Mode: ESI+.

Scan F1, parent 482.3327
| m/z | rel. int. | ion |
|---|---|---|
| 75.0267 | 999 | C3H7S+ |
| 428.2999 | 725 | C27H42NOS+ (3 H2O lost) |
| 446.3120 | 214 | C27H44NO2S+ (2 H2O lost) |
| 92.0532 | 191 | C3H10NS+ |
| 81.0703 | 157 | C6H9+ |
| 149.0970 | 156 | C10H13O+ |
| 95.0862 | 149 | C7H11+ |
| 105.0705 | 120 | C8H9+ |
| 337.2531 | 119 | C24H33O+ |
| 209.1331 | 111 | C16H17+ |
| 107.0861 | 107 | C8H11+ |
| 145.1018 | 101 | C11H13+ |
| 109.1017 | 100 | C8H13+ |
| 213.1642 | 100 | C16H21+ |
| 119.0858 | 81 | C9H11+ |
| 319.2434 | 81 | C24H31+ |
| 93.0704 | 79 | C7H9+ |
| 227.1807 | 77 | C17H23+ |
Annotation?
C27H48NO4S+; most likely C27H47NO4S as [M+H]+. No structure assigned. Class: Steroids and steroid derivatives. Retention 382 s.
Chance of each structure for C27H47NO4S [M+H]+: CSCCNC(=O)CCC(C)C1CCC2C3C(O)CC4CC(O)CCC4(C)C3CC(O)C12C, p=45%; CSCCNC(=O)CCC(C)C1CCC2C3C(O)C(O)C4CC(O)CCC4(C)C3CCC12C, p=14%; CSCCNC(=O)CCC(C)C1C(O)CC2C3C(O)CC4CC(O)CCC4(C)C3CCC21C (in silico), p=3%; not listed, p=38%

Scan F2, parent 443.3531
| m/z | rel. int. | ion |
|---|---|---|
| 165.0914 | 999 | C10H13O2+ |
| 81.0700 | 460 | C6H9+ |
| 95.0857 | 433 | C7H11+ |
| 69.0701 | 408 | C5H9+ |
| 109.1014 | 356 | C8H13+ |
| 107.0856 | 309 | C8H11+ |
| 83.0857 | 206 | C6H11+ |
| 443.3521 | 203 | C29H47O3+ (precursor) |
| 93.0700 | 197 | C7H9+ |
| 121.1014 | 192 | C9H13+ |
| 123.1172 | 192 | C9H15+ |
| 55.0546 | 153 | C4H7+ |
| 133.1013 | 151 | C10H13+ |
| 149.1326 | 144 | C11H17+ |
| 67.0545 | 143 | C5H7+ |
| 137.1324 | 139 | C10H17+ |
| 135.1172 | 137 | C10H15+ |
| 149.0962 | 131 | C10H13O+ |
Best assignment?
Level 3: related to the [M+H]+ ion of 11-oxo-alpha-amyrin, CC1CCC2(C)CCC3(C)C(=CC(=O)C4C5(C)CCC(O)C(C)(C)C5CCC43C)C2C1C, with +O -CH2 (+1.9793 Da). (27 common, 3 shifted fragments) So [M+H]+ of C29H46O3. The scaffold is a hypothesis. Retention 525 s.

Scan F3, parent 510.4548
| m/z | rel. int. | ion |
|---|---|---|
| 189.1285 | 999 | C13H17O+ |
| 149.0970 | 735 | C10H13O+ |
| 411.3645 | 352 | C29H47O+ (C2H13NO3 lost) |
| 203.1443 | 123 | C14H19O+ |
| 175.1127 | 110 | C12H15O+ |
| 429.3755 | 86 | C29H49O2+ (C2H11NO2 lost) |
| 81.0704 | 68 | C6H9+ |
| 95.0862 | 64 | C7H11+ |
| 119.0859 | 55 | C9H11+ |
| 69.0704 | 52 | C5H9+ |
| 93.0704 | 46 | C7H9+ |
| 109.1014 | 43 | C8H13+ |
| 121.1021 | 42 | C9H13+ |
| 137.1332 | 36 |  |
| 83.0857 | 34 |  |
| 329.2860 | 33 |  |
| 107.0862 | 31 |  |
| 143.1069 | 31 |  |
Which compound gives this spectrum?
Formula only (level 4): ion C31H60NO4+; adduct uncertain. Retention 442 s.

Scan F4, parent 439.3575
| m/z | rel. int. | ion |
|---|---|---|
| 301.2163 | 999 | C20H29O2+ |
| 439.3578 | 533 | C30H47O2+ (precursor) |
| 299.2003 | 413 |  |
| 83.0855 | 394 | C6H11+ |
| 159.0807 | 341 | C11H11O+ |
| 107.0857 | 269 | C8H11+ |
| 69.0700 | 251 | C5H9+ |
| 55.0546 | 236 | C4H7+ |
| 105.0702 | 144 | C8H9+ |
| 95.0856 | 134 | C7H11+ |
| 81.0699 | 134 | C6H9+ |
| 97.1012 | 120 | C7H13+ |
| 57.0701 | 113 | C4H9+ |
| 133.1018 | 107 | C10H13+ |
| 121.1012 | 89 | C9H13+ |
| 145.1010 | 88 | C11H13+ |
| 135.0805 | 84 | C9H11O+ |
| 161.0959 | 83 |  |
Which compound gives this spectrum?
The ion is C30H47O2+. Retention 540 s.

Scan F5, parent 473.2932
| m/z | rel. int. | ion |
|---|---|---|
| 177.0555 | 999 | C10H9O3+ |
| 145.0293 | 424 | C9H5O2+ |
| 117.0343 | 143 | C8H5O+ |
| 95.0863 | 52 | C7H11+ |
| 81.0704 | 48 | C6H9+ |
| 149.0603 | 37 |  |
| 89.0389 | 35 |  |
| 256.1694 | 32 |  |
| 67.0547 | 31 |  |
| 83.0855 | 31 |  |
| 121.1018 | 26 |  |
| 135.0796 | 24 |  |
| 57.0703 | 24 |  |
| 93.0707 | 23 |  |
| 229.9034 | 23 |  |
| 77.0583 | 22 |  |
Which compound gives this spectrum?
The ion is C28H41O6+. Retention 487 s.

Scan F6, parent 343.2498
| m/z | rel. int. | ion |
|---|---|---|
| 343.2491 | 999 | C19H35O5+ (precursor) |
| 55.0548 | 601 | C4H7+ |
| 67.0547 | 559 | C5H7+ |
| 69.0703 | 533 | C5H9+ |
| 81.0703 | 532 | C6H9+ |
| 287.2234 | 522 |  |
| 109.1018 | 516 | C8H13+ |
| 83.0859 | 405 | C6H11+ |
| 95.0859 | 382 | C7H11+ |
| 121.1020 | 274 | C9H13+ |
| 57.0340 | 266 |  |
| 293.2114 | 260 |  |
| 97.1017 | 259 | C7H13+ |
| 93.0703 | 256 | C7H9+ |
| 79.0547 | 245 | C6H7+ |
| 57.0705 | 242 | C4H9+ |
| 173.1182 | 240 |  |
| 107.0862 | 240 | C8H11+ |
Identity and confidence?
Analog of FA 18:2;O; mass difference +46.0055, +CH2O2. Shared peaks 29, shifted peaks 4. Likely C19H34O5, observed as [M+H]+. Treat the relationship as a lead only. Retention 403 s.

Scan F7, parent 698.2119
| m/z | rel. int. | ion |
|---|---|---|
| 179.0347 | 999 | C9H7O4+ |
| 109.0290 | 951 | C6H5O2+ |
| 621.1627 | 935 | C32H29O13+ (C2H7NO2 lost) |
| 681.1844 | 749 | C34H33O15+ (NH3 lost) |
| 197.0455 | 700 | C9H9O5+ |
| 169.0504 | 662 | C8H9O4+ |
| 155.0346 | 622 | C7H7O4+ |
| 165.0191 | 484 | C8H5O4+ |
| 137.0241 | 303 | C7H5O3+ |
| 589.1385 | 204 | C31H25O12+ |
| 81.0338 | 181 | C5H5O+ |
| 561.1419 | 180 | C30H25O11+ |
| 391.0820 | 176 | C22H15O7+ |
| 141.0554 | 144 | C7H9O3+ |
| 639.1732 | 143 | C32H31O14+ (C2H5NO lost) |
| 127.0394 | 143 | C6H7O3+ |
| 53.0391 | 130 | C4H5+ |
| 135.0448 | 120 | C8H7O2+ |
Best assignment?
C34H36NO15+; most likely C34H32O15 as [M+NH4]+. No structure assigned. Class: Benzopyrans. Retention 446 s.
Chance of each structure for C34H32O15 [M+NH4]+: COC(=O)C12Oc3c(c(O)cc(C)c3-c3ccc4c(c3O)C(O)=C3C(=O)CC(C)C(O)C3(C(=O)OC)O4)C(O)=C1C(=O)CCC2OC(C)=O, p=6%; COC(=O)C12Oc3cc(C)c(-c4ccc(O)c5c4OC4(C(=O)OC)C(C(=O)CC(C)C4OC(C)=O)C5=O)c(O)c3C(=O)C1C(=O)CCC2O, p=6%; not listed, p=88%

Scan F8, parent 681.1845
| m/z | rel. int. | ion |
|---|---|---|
| 109.0290 | 999 | C6H5O2+ |
| 179.0349 | 889 | C9H7O4+ |
| 621.1635 | 845 | C32H29O13+ (C2H4O2 lost) |
| 197.0455 | 638 | C9H9O5+ |
| 155.0347 | 581 | C7H7O4+ |
| 169.0503 | 570 | C8H9O4+ |
| 165.0191 | 492 | C8H5O4+ |
| 81.0340 | 301 | C5H5O+ |
| 137.0239 | 298 | C7H5O3+ |
| 589.1354 | 282 | C31H25O12+ (C3H8O3 lost) |
| 561.1424 | 228 | C30H25O11+ |
| 391.0828 | 190 | C22H15O7+ |
| 579.1503 | 179 | C30H27O12+ |
| 127.0398 | 148 | C6H7O3+ |
| 639.1733 | 148 | C32H31O14+ (C2H2O lost) |
| 53.0391 | 143 | C4H5+ |
| 681.1832 | 137 | C34H33O15+ (precursor) |
| 135.0450 | 129 | C8H7O2+ |
What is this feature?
The ion is C34H33O15+. Class: Benzopyrans. Co-elutes with F7, which gives this ion as a fragment: possibly formed in the source. Retention 447 s.

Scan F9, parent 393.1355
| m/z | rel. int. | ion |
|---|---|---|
| 179.0348 | 999 | C9H7O4+ |
| 299.0928 | 605 | C17H15O5+ (C6H6O lost) |
| 287.0927 | 384 | C16H15O5+ |
| 376.2609 | 298 |  |
| 167.0348 | 189 | C8H7O4+ |
| 197.0455 | 180 | C9H9O5+ |
| 107.0497 | 177 | C7H7O+ |
| 149.0241 | 128 | C8H5O3+ |
| 147.0448 | 116 | C9H7O2+ |
| 57.0704 | 57 |  |
| 121.0290 | 56 | C7H5O2+ |
| 205.0505 | 31 |  |
| 119.0499 | 28 | C8H7O+ |
| 95.0496 | 24 | C6H7O+ |
| 65.0390 | 22 | C5H5+ |
| 302.1867 | 21 |  |
Identity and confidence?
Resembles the [M+H]+ spectrum of 2',4'-dihydroxy-3'-(2-hydroxy benzyl)-6'-methoxy chalcone (COc1cc(O)c(Cc2ccccc2O)c(O)c1C(=O)C=Cc1ccccc1, m/z 377.1384); the precursor differs by +O. (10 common, 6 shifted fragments) That gives C23H20O6 ([M+H]+). Suggests an extra oxygen (hydroxylated or oxidized form). The link is tentative. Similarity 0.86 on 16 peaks. Retention 393 s.

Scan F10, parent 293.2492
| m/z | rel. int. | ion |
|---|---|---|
| 67.0547 | 999 | C5H7+ |
| 81.0703 | 869 | C6H9+ |
| 95.0860 | 729 | C7H11+ |
| 79.0546 | 317 | C6H7+ |
| 275.2014 | 273 |  |
| 93.0704 | 273 | C7H9+ |
| 109.1018 | 255 | C8H13+ |
| 55.0548 | 221 | C4H7+ |
| 123.1172 | 160 | C9H15+ |
| 293.2492 | 146 | C19H33O2+ (precursor) |
| 91.0547 | 142 | C7H7+ |
| 119.0862 | 140 | C9H11+ |
| 107.0861 | 130 | C8H11+ |
| 105.0705 | 126 | C8H9+ |
| 131.0861 | 123 | C10H11+ |
| 69.0704 | 118 | C5H9+ |
| 121.1020 | 112 | C9H13+ |
| 137.1334 | 97 | C10H17+ |
Annotation?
The ion is C19H33O2+. Class: Fatty Acyls. Retention 444 s.

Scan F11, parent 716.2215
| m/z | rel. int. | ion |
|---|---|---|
| 179.0348 | 999 | C9H7O4+ |
| 639.1750 | 790 | C32H31O14+ (C2H7NO2 lost) |
| 109.0289 | 468 | C6H5O2+ |
| 197.0455 | 441 | C9H9O5+ |
| 282.2807 | 416 |  |
| 699.1932 | 402 | C34H35O16+ (NH3 lost) |
| 165.0190 | 369 | C8H5O4+ |
| 155.0348 | 362 | C7H7O4+ |
| 283.2841 | 293 |  |
| 169.0504 | 291 | C8H9O4+ |
| 579.1501 | 221 | C30H27O12+ |
| 137.0240 | 218 | C7H5O3+ |
| 607.1506 | 162 | C31H27O13+ |
| 81.0339 | 149 | C5H5O+ |
| 135.0445 | 134 | C8H7O2+ |
| 657.1847 | 115 | C32H33O15+ (C2H5NO lost) |
| 56.0498 | 100 |  |
| 301.2960 | 97 |  |
What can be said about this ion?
C34H38NO16+; most likely C34H34O16 as [M+NH4]+. No structure assigned. Retention 404 s.

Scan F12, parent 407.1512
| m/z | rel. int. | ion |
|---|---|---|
| 179.0349 | 999 | C9H7O4+ |
| 313.1085 | 543 | C18H17O5+ (C6H6O lost) |
| 301.1080 | 351 | C17H17O5+ |
| 197.0455 | 268 | C9H9O5+ |
| 167.0352 | 189 | C8H7O4+ |
| 107.0498 | 159 | C7H7O+ |
| 161.0608 | 127 | C10H9O2+ |
| 271.0249 | 124 |  |
| 149.0240 | 112 | C8H5O3+ |
| 371.2819 | 88 |  |
| 81.0702 | 65 |  |
| 67.0546 | 56 |  |
| 69.0703 | 45 |  |
| 95.0860 | 44 |  |
| 109.1023 | 43 |  |
| 83.0861 | 42 |  |
| 79.0548 | 41 | C6H7+ |
| 93.0704 | 39 |  |
Annotation?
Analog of 2',4'-dihydroxy-3'-(2-hydroxy benzyl)-6'-methoxy chalcone (COc1cc(O)c(Cc2ccccc2O)c(O)c1C(=O)C=Cc1ccccc1); mass difference +30.0106, +CH2O. (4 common, 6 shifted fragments) That gives C24H22O6 ([M+H]+). The scaffold is a hypothesis. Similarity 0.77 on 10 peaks. Retention 437 s.

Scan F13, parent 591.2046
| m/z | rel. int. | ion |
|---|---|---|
| 195.0298 | 999 | C9H7O5+ |
| 165.0191 | 896 | C8H5O4+ |
| 391.1188 | 861 | C23H19O6+ |
| 177.0191 | 815 | C9H5O4+ |
| 107.0496 | 690 | C7H7O+ |
| 297.0768 | 543 | C17H13O5+ |
| 285.0768 | 492 | C16H13O5+ |
| 109.0291 | 343 | C6H5O2+ |
| 379.1184 | 318 | C22H19O6+ |
| 485.1632 | 308 | C29H25O7+ |
| 121.0654 | 292 | C8H9O+ |
| 271.0613 | 258 | C15H11O5+ |
| 213.0917 | 238 | C14H13O2+ |
| 183.0300 | 220 | C8H7O5+ |
| 497.1624 | 154 | C30H25O7+ (C6H6O lost) |
| 81.0339 | 121 | C5H5O+ |
| 273.0765 | 119 | C15H13O5+ |
| 253.0507 | 103 | C15H9O4+ |
Best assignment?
C36H31O8+; most likely C36H30O8 as [M+H]+. No structure assigned. Class: Diarylheptanoids. Retention 405 s.

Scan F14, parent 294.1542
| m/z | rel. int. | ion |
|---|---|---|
| 106.0657 | 999 | C7H8N+ |
| 260.1653 | 223 | C16H22NO2+ (H2S lost) |
| 294.1533 | 132 | C16H24NO2S+ (precursor) |
| 55.0548 | 65 | C4H7+ |
| 67.0546 | 44 | C5H7+ |
| 81.0704 | 42 | C6H9+ |
| 91.0546 | 40 |  |
| 118.0656 | 37 |  |
| 95.0859 | 37 |  |
| 58.0657 | 36 |  |
| 147.1174 | 34 |  |
| 57.0704 | 34 |  |
| 79.0545 | 32 |  |
| 220.2619 | 28 |  |
| 159.0246 | 27 |  |
| 286.6929 | 26 |  |
Identity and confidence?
C16H24NO2S+; most likely C16H23NO2S as [M+H]+. No structure assigned. Retention 415 s.

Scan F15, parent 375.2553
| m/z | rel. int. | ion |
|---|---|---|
| 151.0763 | 999 | C9H11O2+ |
| 177.0923 | 358 | C11H13O2+ |
| 191.1077 | 309 | C12H15O2+ |
| 357.2433 | 201 | C23H33O3+ (H2O lost) |
| 205.1230 | 176 | C13H17O2+ |
| 95.0858 | 135 | C7H11+ |
| 69.0704 | 119 | C5H9+ |
| 55.0549 | 108 | C4H7+ |
| 185.0973 | 106 | C13H13O+ |
| 81.0704 | 94 | C6H9+ |
| 375.2525 | 90 | C23H35O4+ (precursor) |
| 107.0863 | 84 | C8H11+ |
| 93.0704 | 79 | C7H9+ |
| 269.8190 | 71 |  |
| 139.8287 | 65 |  |
| 56.9362 | 54 |  |
What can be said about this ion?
The ion is C23H35O4+. Retention 468 s.

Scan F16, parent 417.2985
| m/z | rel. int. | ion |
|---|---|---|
| 145.0616 | 999 | C5H9N2O3+ |
| 106.0505 | 953 | C3H8NO3+ |
| 312.2552 | 679 |  |
| 60.0449 | 509 | C2H6NO+ |
| 399.2872 | 479 | C21H39N2O5+ (H2O lost) |
| 116.0349 | 447 |  |
| 284.2597 | 176 |  |
| 83.0860 | 171 | C6H11+ |
| 97.1017 | 159 | C7H13+ |
| 69.0703 | 150 | C5H9+ |
| 237.2234 | 141 | C16H29O+ |
| 266.2491 | 137 |  |
| 381.2766 | 130 | C21H37N2O4+ (2 H2O lost) |
| 57.0705 | 118 | C4H9+ |
| 81.0702 | 117 | C6H9+ |
| 55.0547 | 109 | C4H7+ |
| 88.0398 | 92 | C3H6NO2+ |
| 71.0860 | 89 | C5H11+ |
Best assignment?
Level 3: related to the [M+H]+ ion of 3-hydroxyhexadecanoyl serine, CCCCCCCCCCCCCC(O)CC(=O)NC(CO)C(=O)O, with +C2H3NO (+57.0215 Da). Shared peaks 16, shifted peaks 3. Ion C21H41N2O6+, neutral C21H40N2O6. Treat the relationship as a lead only. Retention 445 s.

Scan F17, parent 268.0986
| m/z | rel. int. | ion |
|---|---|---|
| 268.0980 | 999 | C16H14NO3+ (precursor) |
| 184.1131 | 290 | C13H14N+ (C3O3 lost) |
| 212.1078 | 229 | C14H14NO+ (C2O2 lost) |
| 57.0704 | 57 |  |
| 238.2531 | 46 |  |
| 69.0702 | 38 |  |
| 105.0340 | 36 | C7H5O+ |
| 55.0547 | 31 | C4H7+ |
| 56.0500 | 30 | C3H6N+ |
| 93.0705 | 27 | C7H9+ |
| 104.9774 | 25 |  |
| 83.0855 | 23 |  |
What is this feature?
The ion is C16H14NO3+. Class: Coumarins and derivatives. May be an in-source fragment. Retention 393 s.

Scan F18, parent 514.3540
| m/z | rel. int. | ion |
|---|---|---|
| 357.2791 | 999 | C24H37O2+ |
| 95.0857 | 190 | C7H11+ |
| 339.2684 | 162 | C24H35O+ |
| 161.1334 | 150 | C12H17+ |
| 133.1015 | 149 | C10H13+ |
| 121.1014 | 147 | C9H13+ |
| 67.0545 | 128 | C5H7+ |
| 107.0854 | 126 | C8H11+ |
| 135.1169 | 117 | C10H15+ |
| 93.0701 | 107 | C7H9+ |
| 147.1175 | 101 | C11H15+ |
| 79.0545 | 99 | C6H7+ |
| 81.0701 | 99 | C6H9+ |
| 163.1473 | 94 |  |
| 109.1016 | 93 | C8H13+ |
| 105.0703 | 82 | C8H9+ |
| 149.1322 | 74 |  |
| 145.1019 | 74 | C11H13+ |
What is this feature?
C31H48NO5+; most likely C31H44O5 as [M+NH4]+. No structure assigned. Retention 510 s.

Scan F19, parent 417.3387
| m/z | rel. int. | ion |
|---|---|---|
| 137.0604 | 999 | C8H9O2+ |
| 81.0703 | 178 | C6H9+ |
| 109.0656 | 157 | C7H9O+ |
| 165.0920 | 77 | C10H13O2+ |
| 191.1073 | 74 | C12H15O2+ |
| 313.1153 | 73 |  |
| 95.0857 | 70 | C7H11+ |
| 330.3560 | 66 |  |
| 178.7827 | 62 |  |
| 83.9760 | 59 |  |
| 143.8135 | 59 |  |
| 106.9352 | 57 |  |
Identity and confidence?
The ion is C27H45O3+. Retention 496 s.

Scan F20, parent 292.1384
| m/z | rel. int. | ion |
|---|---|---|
| 292.1378 | 999 | C16H22NO2S+ (precursor) |
| 274.1272 | 401 | C16H20NOS+ (H2O lost) |
| 106.0657 | 100 | C7H8N+ |
| 176.0541 | 66 | C10H10NS+ |
| 130.0658 | 59 | C9H8N+ |
| 55.0547 | 43 | C4H7+ |
| 246.1316 | 33 | C15H20NS+ (CH2O2 lost) |
| 164.0539 | 30 | C9H10NS+ |
| 79.0545 | 29 | C6H7+ |
| 162.0381 | 28 | C9H8NS+ |
| 163.0465 | 28 |  |
| 67.0546 | 23 | C5H7+ |
| 93.0706 | 20 | C7H9+ |
| 81.0702 | 19 | C6H9+ |
| 143.0734 | 18 |  |
| 118.0657 | 17 | C8H8N+ |
| 228.1398 | 17 | C15H18NO+ (CH4OS lost) |
| 123.0268 | 16 | C7H7S+ |
Best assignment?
C16H22NO2S+; most likely C16H21NO2S as [M+H]+. No structure assigned. Retention 382 s.

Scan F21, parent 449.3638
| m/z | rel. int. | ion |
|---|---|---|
| 151.0762 | 999 | C9H11O2+ |
| 191.1076 | 196 | C12H15O2+ |
| 449.3628 | 102 | C28H49O4+ (precursor) |
| 123.0809 | 87 | C8H11O+ |
| 95.0859 | 60 | C7H11+ |
| 205.1234 | 58 | C13H17O2+ |
| 431.3510 | 50 |  |
| 152.0795 | 44 |  |
| 177.0921 | 43 | C11H13O2+ |
| 177.0555 | 41 | C10H9O3+ |
| 413.3400 | 41 |  |
| 67.0548 | 40 | C5H7+ |
| 81.0703 | 31 |  |
| 189.0916 | 29 |  |
| 69.0703 | 28 |  |
| 57.0705 | 27 |  |
| 145.0297 | 27 |  |
| 150.0686 | 25 |  |
Identity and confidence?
Ion formula probably C28H49O4+. Retention 500 s.

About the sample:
Organism: Mus musculus
Acquired on: Q Exactive
Study: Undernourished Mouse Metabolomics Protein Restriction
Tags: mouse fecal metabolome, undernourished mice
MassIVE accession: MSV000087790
